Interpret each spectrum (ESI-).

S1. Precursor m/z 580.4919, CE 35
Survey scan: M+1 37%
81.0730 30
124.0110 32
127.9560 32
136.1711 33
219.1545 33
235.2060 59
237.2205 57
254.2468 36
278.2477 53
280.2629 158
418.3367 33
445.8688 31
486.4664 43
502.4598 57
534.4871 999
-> Composition C35H66NO5-; not identified further. Eluted at 419 s.
Peaks: 534.4871: C34H64NO3- (loss of CH2O2); 502.4598: C33H60NO2- (loss of C2H6O3); 486.4664: C33H60NO- (loss of C2H6O4); 280.2629: C18H34NO-; 278.2477: C18H32NO-; 237.2205: C16H29O-; 235.2060: C16H27O-

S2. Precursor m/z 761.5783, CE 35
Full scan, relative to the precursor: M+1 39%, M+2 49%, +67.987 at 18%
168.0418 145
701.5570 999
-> Level 3: SM 35:1;O2 | C40H81N2O6P | [M+HCOO]-. Eluted at 424 s.
Peaks: 701.5570: C39H78N2O6P- (loss of C2H4O2); 168.0418: C4H11NO4P-

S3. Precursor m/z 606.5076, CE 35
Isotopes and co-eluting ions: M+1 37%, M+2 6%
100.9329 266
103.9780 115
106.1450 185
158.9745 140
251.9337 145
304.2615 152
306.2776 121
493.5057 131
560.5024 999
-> Composition C37H68NO5-; not identified further. Eluted at 426 s.
Peaks: 560.5024: C36H66NO3- (loss of CH2O2); 306.2776: C20H36NO-; 304.2615: C20H34NO-

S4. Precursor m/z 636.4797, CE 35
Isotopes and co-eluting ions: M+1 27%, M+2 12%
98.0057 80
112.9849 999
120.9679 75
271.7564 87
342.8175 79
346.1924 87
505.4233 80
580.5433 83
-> Composition C35H67NNaO7-; not identified further. Another ion of the same compound would help confirm this. Eluted at 434 s.
Peaks: 112.9849: C2H2NaO4-

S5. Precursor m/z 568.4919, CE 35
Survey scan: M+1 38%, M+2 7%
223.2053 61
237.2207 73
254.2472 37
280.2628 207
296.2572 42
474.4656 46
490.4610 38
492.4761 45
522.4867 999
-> Composition C34H66NO5-; not identified further. Eluted at 437 s.
Peaks: 522.4867: C33H64NO3- (loss of CH2O2); 492.4761: C32H62NO2- (loss of C2H4O3); 474.4656: C32H60NO- (loss of C2H6O4); 296.2572: C18H34NO2-; 280.2628: C18H34NO-; 237.2207: C16H29O-; 223.2053: C15H27O-

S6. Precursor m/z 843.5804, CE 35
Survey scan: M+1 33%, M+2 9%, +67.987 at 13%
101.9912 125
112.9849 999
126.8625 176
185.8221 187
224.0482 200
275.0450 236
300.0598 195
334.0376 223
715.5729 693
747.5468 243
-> Composition C43H85N2NaO10P-; not identified further. Another ion of the same compound would help confirm this. Eluted at 443 s.
Peaks: 112.9849: C2H2NaO4-

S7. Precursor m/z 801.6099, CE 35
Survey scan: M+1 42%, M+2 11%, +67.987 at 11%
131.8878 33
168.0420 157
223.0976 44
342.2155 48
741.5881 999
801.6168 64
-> sphingomyelin; SM 38:2;O2; C43H85N2O6P; [M+HCOO]-. Eluted at 448 s.
Peaks: 801.6168: C44H86N2O8P- (precursor); 741.5881: C42H82N2O6P- (loss of C2H4O2); 168.0420: C4H11NO4P-

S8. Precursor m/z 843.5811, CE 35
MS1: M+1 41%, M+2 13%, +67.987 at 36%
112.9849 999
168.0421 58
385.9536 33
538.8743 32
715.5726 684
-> Composition C43H85N2NaO10P-; not identified further. Another ion of the same compound would help confirm this. Eluted at 449 s.
Peaks: 112.9849: C2H2NaO4-

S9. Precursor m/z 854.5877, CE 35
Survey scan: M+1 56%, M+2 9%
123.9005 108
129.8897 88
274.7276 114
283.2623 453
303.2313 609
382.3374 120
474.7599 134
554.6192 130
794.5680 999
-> Lipid: PC 18:0_20:4 (C46H84NO8P, [M+HCOO]-). Eluted at 451 s.
Peaks: 794.5680: C45H81NO8P- (loss of C2H4O2); 303.2313: C20H31O2-; 283.2623: C18H35O2-

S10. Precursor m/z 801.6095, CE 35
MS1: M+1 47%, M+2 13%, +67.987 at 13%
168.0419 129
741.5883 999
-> C44H86N2O8P-; most likely C43H85N2O6P as [M+HCOO]-. No structure assigned. Eluted at 451 s.
Peaks: 741.5883: C42H82N2O6P- (loss of C2H4O2); 168.0419: C4H11NO4P-

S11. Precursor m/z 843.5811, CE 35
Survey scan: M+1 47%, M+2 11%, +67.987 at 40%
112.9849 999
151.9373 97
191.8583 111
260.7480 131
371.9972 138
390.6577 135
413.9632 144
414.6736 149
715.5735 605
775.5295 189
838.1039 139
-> Composition C43H85N2NaO10P-; not identified further. Another ion of the same compound would help confirm this. Eluted at 452 s.
Peaks: 112.9849: C2H2NaO4-

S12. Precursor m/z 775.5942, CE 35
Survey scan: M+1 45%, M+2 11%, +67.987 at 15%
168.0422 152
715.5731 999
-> Lipid SM 36:1;O2 (C41H83N2O6P, [M+HCOO]-); chains and positions are not fixed. Eluted at 453 s.
Peaks: 715.5731: C40H80N2O6P- (loss of C2H4O2); 168.0422: C4H11NO4P-

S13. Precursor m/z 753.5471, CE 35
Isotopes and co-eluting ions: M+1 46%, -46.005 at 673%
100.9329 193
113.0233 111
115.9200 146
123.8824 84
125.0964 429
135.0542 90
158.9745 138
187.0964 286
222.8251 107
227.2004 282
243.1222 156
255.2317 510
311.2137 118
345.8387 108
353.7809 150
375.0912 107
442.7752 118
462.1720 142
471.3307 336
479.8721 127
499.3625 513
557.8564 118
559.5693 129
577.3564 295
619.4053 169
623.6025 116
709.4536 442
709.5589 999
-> Composition C43H77O10-; not identified further. Eluted at 455 s.
Peaks: 709.5589: C42H77O8- (loss of CO2); 499.3625: C28H51O7-; 471.3307: C26H47O7-; 255.2317: C16H31O2-; 243.1222: C12H19O5-; 227.2004: C14H27O2-; 187.0964: C9H15O4-; 125.0964: C8H13O-; 113.0233: C5H5O3-

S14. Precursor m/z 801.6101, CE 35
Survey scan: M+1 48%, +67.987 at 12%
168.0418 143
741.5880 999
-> sphingomyelin; SM 38:2;O2; C43H85N2O6P; [M+HCOO]-. Eluted at 458 s.
Peaks: 741.5880: C42H82N2O6P- (loss of C2H4O2); 168.0418: C4H11NO4P-

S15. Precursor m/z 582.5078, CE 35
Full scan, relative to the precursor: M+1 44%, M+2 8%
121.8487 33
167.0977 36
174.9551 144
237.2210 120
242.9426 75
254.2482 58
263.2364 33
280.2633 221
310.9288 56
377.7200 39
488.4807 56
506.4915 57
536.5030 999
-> Composition C35H68NO5-; not identified further. Eluted at 459 s.
Peaks: 536.5030: C34H66NO3- (loss of CH2O2); 506.4915: C33H64NO2- (loss of C2H4O3); 488.4807: C33H62NO- (loss of C2H6O4); 280.2633: C18H34NO-; 254.2482: C16H32NO-; 237.2210: C16H29O-

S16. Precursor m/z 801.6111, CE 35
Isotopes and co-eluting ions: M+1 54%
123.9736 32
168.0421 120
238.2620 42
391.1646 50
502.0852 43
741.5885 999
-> Lipid: SM 38:2;O2 (C43H85N2O6P, [M+HCOO]-). Sum composition; the individual chains are not resolved. Eluted at 461 s.
Peaks: 741.5885: C42H82N2O6P- (loss of C2H4O2); 168.0421: C4H11NO4P-

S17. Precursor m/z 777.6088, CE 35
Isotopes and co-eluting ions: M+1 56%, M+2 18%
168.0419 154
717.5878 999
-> SM 36:0;O2, C41H85N2O6P, [M+HCOO]-; sphingomyelin by its class-specific fragments. Sum composition; the individual chains are not resolved. Eluted at 463 s.
Peaks: 717.5878: C40H82N2O6P- (loss of C2H4O2); 168.0419: C4H11NO4P-

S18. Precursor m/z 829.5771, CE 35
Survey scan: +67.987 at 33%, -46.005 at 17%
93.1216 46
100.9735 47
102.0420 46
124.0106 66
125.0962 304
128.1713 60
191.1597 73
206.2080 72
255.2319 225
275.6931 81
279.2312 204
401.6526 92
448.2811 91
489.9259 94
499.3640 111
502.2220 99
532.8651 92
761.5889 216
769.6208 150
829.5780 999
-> Composition C47H82NaO10-; not identified further. Another ion of the same compound would help confirm this. Eluted at 466 s.
Peaks: 829.5780: C47H82NaO10- (precursor); 255.2319: C16H31O2-; 125.0962: C8H13O-

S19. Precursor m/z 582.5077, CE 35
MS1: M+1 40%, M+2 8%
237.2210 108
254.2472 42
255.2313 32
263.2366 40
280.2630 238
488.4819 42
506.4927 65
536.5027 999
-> Composition C35H68NO5-; not identified further. Eluted at 467 s.
Peaks: 536.5027: C34H66NO3- (loss of CH2O2); 506.4927: C33H64NO2- (loss of C2H4O3); 488.4819: C33H62NO- (loss of C2H6O4); 280.2630: C18H34NO-; 263.2366: C18H31O-; 254.2472: C16H32NO-; 237.2210: C16H29O-

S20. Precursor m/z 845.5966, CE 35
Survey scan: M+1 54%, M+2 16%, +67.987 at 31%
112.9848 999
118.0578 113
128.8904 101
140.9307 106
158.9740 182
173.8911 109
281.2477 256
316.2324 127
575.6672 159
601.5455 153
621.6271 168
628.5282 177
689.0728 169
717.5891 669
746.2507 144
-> Composition C43H87N2NaO10P-; not identified further. Another ion of the same compound would help confirm this. Eluted at 468 s.
Peaks: 621.6271: C40H81N2O2-; 112.9848: C2H2NaO4-

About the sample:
Species: Homo sapiens
Mass spectrometer: Obitrap ID-X Tribrid
Material: tibial bone
Decomposition stage: Fresh
Method: HILIC, negative ESI, metabolomics
Time: 2-10 days (fresh, pre-placement)
Clinical group: deceased body donor
Title: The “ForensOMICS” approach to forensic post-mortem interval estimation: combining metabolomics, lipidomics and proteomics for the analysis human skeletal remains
